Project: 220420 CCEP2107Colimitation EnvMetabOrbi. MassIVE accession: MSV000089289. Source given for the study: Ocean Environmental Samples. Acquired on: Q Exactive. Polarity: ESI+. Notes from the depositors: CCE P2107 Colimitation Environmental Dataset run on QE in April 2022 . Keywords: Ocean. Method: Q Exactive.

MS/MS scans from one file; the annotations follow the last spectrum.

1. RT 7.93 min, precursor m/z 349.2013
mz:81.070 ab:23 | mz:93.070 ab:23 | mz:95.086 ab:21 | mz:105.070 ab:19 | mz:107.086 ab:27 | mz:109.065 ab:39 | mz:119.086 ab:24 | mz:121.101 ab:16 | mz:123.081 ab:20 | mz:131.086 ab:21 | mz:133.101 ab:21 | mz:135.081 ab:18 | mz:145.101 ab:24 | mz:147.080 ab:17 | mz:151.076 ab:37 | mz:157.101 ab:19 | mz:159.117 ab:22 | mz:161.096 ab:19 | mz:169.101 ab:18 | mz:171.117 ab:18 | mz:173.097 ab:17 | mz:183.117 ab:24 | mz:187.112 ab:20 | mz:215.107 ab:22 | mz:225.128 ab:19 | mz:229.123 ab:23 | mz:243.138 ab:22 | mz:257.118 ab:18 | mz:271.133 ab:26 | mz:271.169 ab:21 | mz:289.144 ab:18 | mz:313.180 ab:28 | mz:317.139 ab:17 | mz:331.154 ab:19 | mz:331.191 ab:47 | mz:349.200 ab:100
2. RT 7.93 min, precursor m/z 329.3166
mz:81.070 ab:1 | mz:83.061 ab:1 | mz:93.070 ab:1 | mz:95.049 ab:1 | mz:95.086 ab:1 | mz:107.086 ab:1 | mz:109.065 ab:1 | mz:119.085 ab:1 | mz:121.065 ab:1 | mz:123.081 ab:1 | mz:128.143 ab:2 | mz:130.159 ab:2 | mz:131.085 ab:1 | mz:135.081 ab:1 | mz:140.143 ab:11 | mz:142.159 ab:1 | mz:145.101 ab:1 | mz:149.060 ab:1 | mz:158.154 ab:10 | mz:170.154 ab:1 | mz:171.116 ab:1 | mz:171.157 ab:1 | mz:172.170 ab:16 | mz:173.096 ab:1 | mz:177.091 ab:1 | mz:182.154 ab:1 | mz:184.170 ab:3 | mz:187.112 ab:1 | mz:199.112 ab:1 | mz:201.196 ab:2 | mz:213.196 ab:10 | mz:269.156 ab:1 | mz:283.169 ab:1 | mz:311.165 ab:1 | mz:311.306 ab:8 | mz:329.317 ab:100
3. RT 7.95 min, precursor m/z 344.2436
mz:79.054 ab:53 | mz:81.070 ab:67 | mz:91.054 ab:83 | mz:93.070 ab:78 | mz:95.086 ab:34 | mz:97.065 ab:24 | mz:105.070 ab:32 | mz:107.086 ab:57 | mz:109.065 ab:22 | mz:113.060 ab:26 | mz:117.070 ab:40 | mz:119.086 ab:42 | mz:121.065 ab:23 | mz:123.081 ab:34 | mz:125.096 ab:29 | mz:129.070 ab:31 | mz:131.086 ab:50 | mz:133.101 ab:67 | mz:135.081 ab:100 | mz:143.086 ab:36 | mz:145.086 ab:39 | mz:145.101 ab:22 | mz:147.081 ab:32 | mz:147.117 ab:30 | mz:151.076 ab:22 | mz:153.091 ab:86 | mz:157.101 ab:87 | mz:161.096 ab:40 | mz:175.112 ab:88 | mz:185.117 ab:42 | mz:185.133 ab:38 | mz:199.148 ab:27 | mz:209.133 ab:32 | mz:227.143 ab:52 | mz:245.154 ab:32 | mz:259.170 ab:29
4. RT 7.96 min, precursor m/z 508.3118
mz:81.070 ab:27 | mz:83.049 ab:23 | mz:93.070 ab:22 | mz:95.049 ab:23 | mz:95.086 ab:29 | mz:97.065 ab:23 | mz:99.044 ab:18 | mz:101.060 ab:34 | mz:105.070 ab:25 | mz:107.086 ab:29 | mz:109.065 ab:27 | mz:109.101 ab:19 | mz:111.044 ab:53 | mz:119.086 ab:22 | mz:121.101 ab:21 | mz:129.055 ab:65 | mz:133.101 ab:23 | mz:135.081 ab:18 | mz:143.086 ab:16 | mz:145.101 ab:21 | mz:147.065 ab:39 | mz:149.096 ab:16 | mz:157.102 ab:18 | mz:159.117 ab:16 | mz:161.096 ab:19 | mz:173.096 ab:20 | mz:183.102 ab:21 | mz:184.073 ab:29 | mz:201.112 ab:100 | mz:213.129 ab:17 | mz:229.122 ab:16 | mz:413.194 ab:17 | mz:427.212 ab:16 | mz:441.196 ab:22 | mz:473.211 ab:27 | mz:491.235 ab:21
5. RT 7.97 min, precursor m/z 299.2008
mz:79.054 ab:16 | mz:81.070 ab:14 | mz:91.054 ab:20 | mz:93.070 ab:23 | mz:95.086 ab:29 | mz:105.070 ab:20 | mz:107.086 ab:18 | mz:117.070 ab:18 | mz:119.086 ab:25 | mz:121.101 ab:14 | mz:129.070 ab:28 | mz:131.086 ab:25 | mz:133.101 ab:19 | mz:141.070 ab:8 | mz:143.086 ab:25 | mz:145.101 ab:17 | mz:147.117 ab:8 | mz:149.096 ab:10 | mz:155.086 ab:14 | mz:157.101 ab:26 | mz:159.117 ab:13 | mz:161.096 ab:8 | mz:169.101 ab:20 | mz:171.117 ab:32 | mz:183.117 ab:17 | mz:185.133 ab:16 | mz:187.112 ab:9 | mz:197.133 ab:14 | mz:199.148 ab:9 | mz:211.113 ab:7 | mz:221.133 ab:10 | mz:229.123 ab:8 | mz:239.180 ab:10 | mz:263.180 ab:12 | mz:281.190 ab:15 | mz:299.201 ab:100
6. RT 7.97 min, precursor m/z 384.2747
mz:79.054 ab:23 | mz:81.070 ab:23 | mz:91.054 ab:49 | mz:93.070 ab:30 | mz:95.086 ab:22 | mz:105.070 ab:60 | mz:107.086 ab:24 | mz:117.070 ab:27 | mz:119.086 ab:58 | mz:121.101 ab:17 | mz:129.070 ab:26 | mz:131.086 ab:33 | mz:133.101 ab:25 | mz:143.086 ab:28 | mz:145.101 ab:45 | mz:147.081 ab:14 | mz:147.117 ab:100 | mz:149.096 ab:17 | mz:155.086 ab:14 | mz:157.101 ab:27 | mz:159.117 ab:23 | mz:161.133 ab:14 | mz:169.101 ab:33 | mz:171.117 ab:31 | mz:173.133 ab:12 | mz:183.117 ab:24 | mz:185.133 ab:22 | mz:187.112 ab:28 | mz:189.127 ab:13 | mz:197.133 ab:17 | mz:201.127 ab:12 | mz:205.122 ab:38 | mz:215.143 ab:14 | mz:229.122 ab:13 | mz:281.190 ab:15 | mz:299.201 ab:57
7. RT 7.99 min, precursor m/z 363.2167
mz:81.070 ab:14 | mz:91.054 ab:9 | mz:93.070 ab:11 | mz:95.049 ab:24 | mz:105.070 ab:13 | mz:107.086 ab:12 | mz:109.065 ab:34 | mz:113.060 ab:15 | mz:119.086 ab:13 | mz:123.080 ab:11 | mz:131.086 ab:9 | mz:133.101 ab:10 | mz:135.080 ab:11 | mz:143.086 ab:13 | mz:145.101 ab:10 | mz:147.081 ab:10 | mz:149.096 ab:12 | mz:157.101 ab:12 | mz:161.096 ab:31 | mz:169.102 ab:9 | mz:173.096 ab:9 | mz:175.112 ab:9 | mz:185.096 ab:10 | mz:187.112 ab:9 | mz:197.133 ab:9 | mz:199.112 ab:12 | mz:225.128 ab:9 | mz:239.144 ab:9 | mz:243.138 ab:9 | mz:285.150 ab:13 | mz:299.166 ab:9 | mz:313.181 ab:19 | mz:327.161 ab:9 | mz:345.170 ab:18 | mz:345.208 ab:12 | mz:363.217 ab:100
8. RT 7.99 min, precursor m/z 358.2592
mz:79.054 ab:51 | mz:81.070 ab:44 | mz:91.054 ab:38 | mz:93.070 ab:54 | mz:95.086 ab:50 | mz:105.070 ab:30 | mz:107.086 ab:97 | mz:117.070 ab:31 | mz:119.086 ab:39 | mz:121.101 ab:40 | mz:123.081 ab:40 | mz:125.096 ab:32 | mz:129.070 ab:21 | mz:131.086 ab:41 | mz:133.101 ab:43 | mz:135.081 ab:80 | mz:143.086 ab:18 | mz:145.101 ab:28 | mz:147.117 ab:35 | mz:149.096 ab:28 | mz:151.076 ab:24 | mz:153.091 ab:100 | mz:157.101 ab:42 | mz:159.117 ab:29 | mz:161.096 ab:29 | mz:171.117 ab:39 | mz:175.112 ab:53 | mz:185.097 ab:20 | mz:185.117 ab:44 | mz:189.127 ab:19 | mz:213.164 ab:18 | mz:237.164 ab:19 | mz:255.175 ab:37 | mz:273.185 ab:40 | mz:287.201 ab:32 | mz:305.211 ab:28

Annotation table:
1 (349.2013): Composition C20H29O5+; not identified further.
Annotated peaks: m/z 81.070 C6H9+ | m/z 93.070 C7H9+ | m/z 95.086 C7H11+ | m/z 105.070 C8H9+ | m/z 107.086 C8H11+ | m/z 109.065 C7H9O+ | m/z 119.086 C9H11+ | m/z 121.101 C9H13+ | m/z 123.081 C8H11O+ | m/z 131.086 C10H11+ | m/z 133.101 C10H13+ | m/z 135.081 C9H11O+ | m/z 145.101 C11H13+ | m/z 147.080 C10H11O+ | m/z 151.076 C9H11O2+ | m/z 157.101 C12H13+ | m/z 159.117 C12H15+ | m/z 161.096 C11H13O+ | m/z 169.101 C13H13+ | m/z 171.117 C13H15+ | m/z 173.097 C12H13O+ | m/z 183.117 C14H15+ | m/z 187.112 C13H15O+ | m/z 215.107 C14H15O2+ | m/z 229.123 C15H17O2+ | m/z 243.138 C16H19O2+ | m/z 271.133 C17H19O3+ (C3H10O2 lost) | m/z 271.169 C18H23O2+ (C2H6O3 lost) | m/z 289.144 C17H21O4+ (C3H8O lost) | m/z 313.180 C20H25O3+ (2 H2O lost) | m/z 331.191 C20H27O4+ (H2O lost) | m/z 349.200 C20H29O5+ precursor
2 (329.3166): Likely formula C19H40N2O2 ([M+H]+, ion C19H41N2O2+). Likely class: Carboxylic acids and derivatives.
Structure candidates for C19H40N2O2 [M+H]+, most likely first: CCCCCCCCNC(=O)CCNCCC(O)CCCCC (in silico): 11% | none of these: 89%
Annotated peaks: m/z 81.070 C6H9+ | m/z 83.061 C4H7N2+ | m/z 93.070 C7H9+ | m/z 95.049 C6H7O+ | m/z 95.086 C7H11+ | m/z 107.086 C8H11+ | m/z 109.065 C7H9O+ | m/z 119.085 C9H11+ | m/z 121.065 C8H9O+ | m/z 123.081 C8H11O+ | m/z 128.143 C8H18N+ | m/z 130.159 C8H20N+ | m/z 131.085 C10H11+ | m/z 135.081 C9H11O+ | m/z 140.143 C9H18N+ | m/z 142.159 C9H20N+ | m/z 145.101 C11H13+ | m/z 158.154 C9H20NO+ | m/z 170.154 C10H20NO+ | m/z 172.170 C10H22NO+ | m/z 184.170 C11H22NO+ | m/z 201.196 C11H25N2O+ | m/z 213.196 C12H25N2O+ | m/z 311.306 C19H39N2O+ (H2O lost) | m/z 329.317 C19H41N2O2+ precursor
3 (344.2436): Composition C18H34NO5+; not identified further.
Annotated peaks: m/z 79.054 C6H7+ | m/z 81.070 C6H9+ | m/z 91.054 C7H7+ | m/z 93.070 C7H9+ | m/z 95.086 C7H11+ | m/z 97.065 C6H9O+ | m/z 105.070 C8H9+ | m/z 107.086 C8H11+ | m/z 109.065 C7H9O+ | m/z 113.060 C6H9O2+ | m/z 117.070 C9H9+ | m/z 119.086 C9H11+ | m/z 121.065 C8H9O+ | m/z 123.081 C8H11O+ | m/z 125.096 C8H13O+ | m/z 129.070 C10H9+ | m/z 131.086 C10H11+ | m/z 133.101 C10H13+ | m/z 135.081 C9H11O+ | m/z 143.086 C11H11+ | m/z 145.086 C7H13O3+ | m/z 145.101 C11H13+ | m/z 147.081 C10H11O+ | m/z 147.117 C11H15+ | m/z 151.076 C9H11O2+ | m/z 153.091 C9H13O2+ | m/z 157.101 C12H13+ | m/z 161.096 C11H13O+ | m/z 175.112 C12H15O+ | m/z 185.117 C10H17O3+ | m/z 185.133 C14H17+ | m/z 199.148 C15H19+ | m/z 227.143 C16H19O+ | m/z 245.154 C16H21O2+ (C2H13NO3 lost) | m/z 259.170 C17H23O2+ (CH11NO3 lost)
4 (508.3118): Likely formula C24H42O10 ([M+NH4]+, ion C24H46NO10+).
Structure candidates for C24H42O10 [M+NH4]+, most likely first: O=C(CCCCC(=O)OCCCCOC(=O)CCCCC(=O)OCCCCO)OCCCCO: 16% | none of these: 84%
Annotated peaks: m/z 81.070 C6H9+ | m/z 83.049 C5H7O+ | m/z 93.070 C7H9+ | m/z 95.049 C6H7O+ | m/z 95.086 C7H11+ | m/z 97.065 C6H9O+ | m/z 99.044 C5H7O2+ | m/z 101.060 C5H9O2+ | m/z 105.070 C8H9+ | m/z 107.086 C8H11+ | m/z 109.065 C7H9O+ | m/z 109.101 C8H13+ | m/z 111.044 C6H7O2+ | m/z 119.086 C9H11+ | m/z 121.101 C9H13+ | m/z 129.055 C6H9O3+ | m/z 133.101 C10H13+ | m/z 135.081 C9H11O+ | m/z 143.086 C11H11+ | m/z 145.101 C11H13+ | m/z 147.065 C6H11O4+ | m/z 149.096 C10H13O+ | m/z 157.102 C12H13+ | m/z 159.117 C12H15+ | m/z 161.096 C11H13O+ | m/z 173.096 C12H13O+ | m/z 183.102 C10H15O3+ | m/z 184.073 C9H12O4+• | m/z 201.112 C10H17O4+ | m/z 229.122 C15H17O2+
5 (299.2008): Composition C20H27O2+; not identified further. Co-elutes with 6, which gives this ion as a fragment: possibly formed in the source.
Annotated peaks: m/z 79.054 C6H7+ | m/z 81.070 C6H9+ | m/z 91.054 C7H7+ | m/z 93.070 C7H9+ | m/z 95.086 C7H11+ | m/z 105.070 C8H9+ | m/z 107.086 C8H11+ | m/z 117.070 C9H9+ | m/z 119.086 C9H11+ | m/z 121.101 C9H13+ | m/z 129.070 C10H9+ | m/z 131.086 C10H11+ | m/z 133.101 C10H13+ | m/z 141.070 C11H9+ | m/z 143.086 C11H11+ | m/z 145.101 C11H13+ | m/z 147.117 C11H15+ | m/z 149.096 C10H13O+ | m/z 155.086 C12H11+ | m/z 157.101 C12H13+ | m/z 159.117 C12H15+ | m/z 161.096 C11H13O+ | m/z 169.101 C13H13+ | m/z 171.117 C13H15+ | m/z 183.117 C14H15+ | m/z 185.133 C14H17+ | m/z 187.112 C13H15O+ | m/z 197.133 C15H17+ | m/z 199.148 C15H19+ | m/z 211.113 C15H15O+ (C5H12O lost) | m/z 221.133 C17H17+ (C3H10O2 lost) | m/z 229.123 C15H17O2+ (C5H10 lost) | m/z 239.180 C18H23+ (C2H4O2 lost) | m/z 263.180 C20H23+ (2 H2O lost) | m/z 281.190 C20H25O+ (H2O lost) | m/z 299.201 C20H27O2+ precursor
6 (384.2747): Likely formula C21H34O5 ([M+NH4]+, ion C21H38NO5+).
Annotated peaks: m/z 79.054 C6H7+ | m/z 81.070 C6H9+ | m/z 91.054 C7H7+ | m/z 93.070 C7H9+ | m/z 95.086 C7H11+ | m/z 105.070 C8H9+ | m/z 107.086 C8H11+ | m/z 117.070 C9H9+ | m/z 119.086 C9H11+ | m/z 121.101 C9H13+ | m/z 129.070 C10H9+ | m/z 131.086 C10H11+ | m/z 133.101 C10H13+ | m/z 143.086 C11H11+ | m/z 145.101 C11H13+ | m/z 147.081 C10H11O+ | m/z 147.117 C11H15+ | m/z 149.096 C10H13O+ | m/z 155.086 C12H11+ | m/z 157.101 C12H13+ | m/z 159.117 C12H15+ | m/z 161.133 C12H17+ | m/z 169.101 C13H13+ | m/z 171.117 C13H15+ | m/z 173.133 C13H17+ | m/z 183.117 C14H15+ | m/z 185.133 C14H17+ | m/z 187.112 C13H15O+ | m/z 189.127 C13H17O+ | m/z 197.133 C15H17+ | m/z 201.127 C14H17O+ | m/z 205.122 C13H17O2+ | m/z 281.190 C20H25O+ | m/z 299.201 C20H27O2+ (CH11NO3 lost)
7 (363.2167): Composition C21H31O5+; not identified further.
Annotated peaks: m/z 81.070 C6H9+ | m/z 91.054 C7H7+ | m/z 93.070 C7H9+ | m/z 95.049 C6H7O+ | m/z 105.070 C8H9+ | m/z 107.086 C8H11+ | m/z 109.065 C7H9O+ | m/z 113.060 C6H9O2+ | m/z 119.086 C9H11+ | m/z 123.080 C8H11O+ | m/z 131.086 C10H11+ | m/z 133.101 C10H13+ | m/z 135.080 C9H11O+ | m/z 143.086 C11H11+ | m/z 145.101 C11H13+ | m/z 147.081 C10H11O+ | m/z 149.096 C10H13O+ | m/z 157.101 C12H13+ | m/z 161.096 C11H13O+ | m/z 169.102 C13H13+ | m/z 173.096 C12H13O+ | m/z 175.112 C12H15O+ | m/z 185.096 C13H13O+ | m/z 187.112 C13H15O+ | m/z 197.133 C15H17+ | m/z 199.112 C14H15O+ | m/z 243.138 C16H19O2+ | m/z 285.150 C18H21O3+ (C3H10O2 lost) | m/z 363.217 C21H31O5+ precursor
8 (358.2592): Composition C19H36NO5+; not identified further.
Annotated peaks: m/z 79.054 C6H7+ | m/z 81.070 C6H9+ | m/z 91.054 C7H7+ | m/z 93.070 C7H9+ | m/z 95.086 C7H11+ | m/z 105.070 C8H9+ | m/z 107.086 C8H11+ | m/z 117.070 C9H9+ | m/z 119.086 C9H11+ | m/z 121.101 C9H13+ | m/z 123.081 C8H11O+ | m/z 125.096 C8H13O+ | m/z 129.070 C10H9+ | m/z 131.086 C10H11+ | m/z 133.101 C10H13+ | m/z 135.081 C9H11O+ | m/z 143.086 C11H11+ | m/z 145.101 C11H13+ | m/z 147.117 C11H15+ | m/z 149.096 C10H13O+ | m/z 151.076 C9H11O2+ | m/z 153.091 C9H13O2+ | m/z 157.101 C12H13+ | m/z 159.117 C12H15+ | m/z 161.096 C11H13O+ | m/z 171.117 C13H15+ | m/z 175.112 C12H15O+ | m/z 185.097 C13H13O+ | m/z 185.117 C10H17O3+ | m/z 189.127 C13H17O+ | m/z 213.164 C16H21+ | m/z 255.175 C18H23O+ | m/z 273.185 C18H25O2+ (CH11NO3 lost) | m/z 287.201 C19H27O2+ (H9NO3 lost) | m/z 305.211 C19H29O3+ (2 H2O + NH3 lost)
